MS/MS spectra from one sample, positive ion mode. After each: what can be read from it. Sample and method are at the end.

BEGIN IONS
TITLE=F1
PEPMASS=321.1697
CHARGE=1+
81.0702 60 C6H9+
95.0857 62 C7H11+
157.1015 121 C12H13+
169.1015 56 C13H13+
171.1173 268 C13H15+
211.1488 171 C16H19+
213.1645 87 C16H21+
217.1227 107 C14H17O2+
229.1591 999 C16H21O+ (C2H4O4 lost)
230.1625 183
257.1540 375 C17H21O2+ (CH2O2 + H2O lost)
258.1577 78
303.1593 145 C18H23O4+ (H2O lost)
321.1699 65 precursor
END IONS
The ion is C18H25O5+. Observed at 3.2 min.

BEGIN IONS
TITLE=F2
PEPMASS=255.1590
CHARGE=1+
81.0701 520 C6H9+
93.0701 439 C7H9+
95.0857 602 C7H11+
107.0858 622 C8H11+
111.0807 575 C7H11O+
123.0808 407 C8H11O+
157.0862 840 C8H13O3+ (C6H10O lost)
181.1228 461 C11H17O2+ (C3H6O2 lost)
191.1437 393 C13H19O+ (CH2O2 + H2O lost)
193.1596 391 C13H21O+ (CH2O3 lost)
201.1283 417 C14H17O+ (3 H2O lost)
219.1383 999 C14H19O2+ (2 H2O lost)
221.1540 455
237.1491 389 C14H21O3+ (H2O lost)
END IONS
Likely formula C14H22O4 ([M+H]+, ion C14H23O4+). Observed at 3.3 min.

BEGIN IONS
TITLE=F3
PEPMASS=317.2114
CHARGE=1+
95.0857 28 C7H11+
107.0858 87 C8H11+
121.1016 72
145.1016 30 C11H13+
149.0965 97 C10H13O+
163.1119 31 C11H15O+
175.1122 84 C12H15O+
189.1281 29 C13H17O+
219.1383 35 C14H19O2+ (C6H10O lost)
237.1488 92 C14H21O3+ (C6H8 lost)
253.1954 33 C19H25+ (CH2O2 + H2O lost)
271.2060 125 C19H27O+ (CH2O2 lost)
283.1544 32
317.2115 999 precursor
END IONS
The ion is C20H29O3+. Observed at 3.3 min.

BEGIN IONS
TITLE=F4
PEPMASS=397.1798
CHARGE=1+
59.0496 253 C3H7O+
72.0447 132 C3H6NO+
91.0543 372 C7H7+
102.0374 121 C4H8NS+
120.0812 175 C8H10N+
131.0708 340 C6H11O3+
132.0483 153 C5H10NOS+
148.0762 126 C9H10NO+
149.0746 524 C5H13N2OS+
159.0589 131 C6H11N2OS+
190.0869 999 C11H12NO2+
267.1165 880 C13H19N2O2S+
268.1199 140
379.1691 310 C19H27N2O4S+ (H2O lost)
END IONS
Likely formula C19H28N2O5S ([M+H]+, ion C19H29N2O5S+). Observed at 3.3 min.
Candidates for C19H28N2O5S [M+H]+, with the chance of each: CC(C)(CO)C(O)C(=O)NCCC(=O)NCCSC(=O)Cc1ccccc1 (in silico) (0.21); other (0.79)

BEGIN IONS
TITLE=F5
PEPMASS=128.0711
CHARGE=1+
55.0548 143 C4H7+ (C2H3NO2 lost)
81.0702 57
82.0654 999 C5H8N+ (CH2O2 lost)
83.0494 46 C5H7O+ (CH3NO lost)
83.0687 59
84.0446 862 C4H6NO+ (C2H4O lost)
84.0810 128
86.0066 131
86.0603 102 C4H8NO+ (C2H2O lost)
88.0758 53
100.0759 96 C5H10NO+ (CO lost)
110.0239 49
111.9687 43
128.0711 581 precursor
END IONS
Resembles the [M+H-H2O]+ spectrum of 5-aminopentanoate (NCCCCC(=O)O, m/z 100.0757); the precursor differs by +CO. Ion formula C6H10NO2+. Treat the relationship as a lead only. Observed at 3.3 min.

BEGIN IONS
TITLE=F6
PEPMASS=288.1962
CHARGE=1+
55.0548 129 C4H7+
81.0701 54 C6H9+
83.0494 64 C5H7O+
85.0286 150 C4H5O2+
93.0701 40 C7H9+
95.0857 83 C7H11+
101.0600 188 C5H9O2+
107.0858 40 C8H11+
188.1441 497 C13H18N+
189.1474 74
225.1642 104 C17H21+ (CH5NO2 lost)
243.1748 153 C17H23O+ (CH3NO lost)
271.1695 41 C18H23O2+ (NH3 lost)
288.1963 999 precursor
END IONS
Tentative composition C18H26NO2+. Observed at 3.3 min.

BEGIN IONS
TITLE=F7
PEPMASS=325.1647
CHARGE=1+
81.0702 321 C6H9+
83.0494 269 C5H7O+
93.0701 247 C7H9+
95.0857 387 C7H11+
105.0702 364 C8H9+
107.0858 345 C8H11+
197.1337 253 C15H17+
215.1435 999 C15H19O+
217.1591 556 C15H21O+
227.1434 269 C16H19O+ (CH6O5 lost)
245.1541 679 C16H21O2+ (CH4O4 lost)
261.1489 410 C16H21O3+ (CH2O2 + H2O lost)
289.1802 221
307.1544 321 C17H23O5+ (H2O lost)
END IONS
Tentative composition C17H25O6+. Observed at 3.2 min.

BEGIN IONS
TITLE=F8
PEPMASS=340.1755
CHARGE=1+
81.0701 458 C6H9+
93.0701 272 C7H9+
95.0857 423 C7H11+
107.0858 275 C8H11+
109.1015 354 C8H13+
119.0860 213 C9H11+
121.1016 282
123.1173 234 C9H15+
137.1331 194 C10H17+
213.1281 231 C15H17O+
215.1434 414 C15H19O+
231.1383 999 C15H19O2+
259.1333 941 C16H19O3+ (CH7NO3 lost)
305.1389 186 C17H21O5+ (H2O + NH3 lost)
END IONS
Likely formula C17H22O6 ([M+NH4]+, ion C17H26NO6+). Observed at 3.3 min.

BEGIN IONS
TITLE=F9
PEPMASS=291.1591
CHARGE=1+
81.0702 222 C6H9+
93.0701 196 C7H9+
95.0857 232 C7H11+
105.0702 177 C8H9+
107.0858 211 C8H11+
133.1018 182
166.0867 280
197.1182 257 C11H17O3+ (C6H6O lost)
215.1282 186 C11H19O4+ (C6H4 lost)
227.1434 758 C16H19O+ (CH2O2 + H2O lost)
229.1591 354 C16H21O+ (CH2O3 lost)
245.1540 751 C16H21O2+ (CH2O2 lost)
273.1490 183 C17H21O3+ (H2O lost)
291.1595 999 precursor
END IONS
The ion is C17H23O4+. Observed at 3.2 min.

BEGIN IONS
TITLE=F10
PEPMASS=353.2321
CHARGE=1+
81.0701 665 C6H9+
93.0701 490 C7H9+
95.0857 672 C7H11+
107.0858 957 C8H11+
109.1015 625 C8H13+
121.1016 579
135.1174 999 C10H15+
137.0967 430 C9H13O+
153.0914 705 C9H13O2+
153.1278 372 C10H17O+
167.1070 828 C10H15O2+
267.1746 437 C19H23O+ (CH10O4 lost)
317.2120 553 C20H29O3+ (2 H2O lost)
335.2219 616 C20H31O4+ (H2O lost)
END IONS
Tentative composition C20H33O5+. Observed at 3.2 min.

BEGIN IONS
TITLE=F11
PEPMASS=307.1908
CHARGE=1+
81.0701 296 C6H9+
93.0701 236 C7H9+
95.0857 296 C7H11+
99.0443 999 C5H7O2+
107.0858 384 C8H11+
167.1070 355 C10H15O2+
185.1331 236 C14H17+
215.1434 427 C15H19O+ (C3H8O3 lost)
217.1590 282 C15H21O+ (C3H6O3 lost)
243.1747 468 C17H23O+ (CH2O2 + H2O lost)
263.0819 885
281.0924 367
289.1802 256 C18H25O3+ (H2O lost)
307.1904 292 precursor
END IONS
The ion is C18H27O4+. Observed at 3.2 min.

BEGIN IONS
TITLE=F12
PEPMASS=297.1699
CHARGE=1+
105.0702 44 C8H9+
119.0860 42 C9H11+
121.1016 145
145.1017 37
173.1330 63 C13H17+
197.1334 128 C15H17+
215.1434 183 C15H19O+ (CH6O4 lost)
233.1540 999 C15H21O2+ (CH2O2 + H2O lost)
234.1573 166
243.1383 41 C16H19O2+ (3 H2O lost)
251.1646 197 C15H23O3+ (CH2O2 lost)
252.1684 34
261.1489 45 C16H21O3+ (2 H2O lost)
279.1595 36
END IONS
Likely formula C16H24O5 ([M+H]+, ion C16H25O5+). Observed at 3.2 min.

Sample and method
Organism: Mus musculus
Instrument: Q-Exactive
Material: feces
Study: assorted dataset
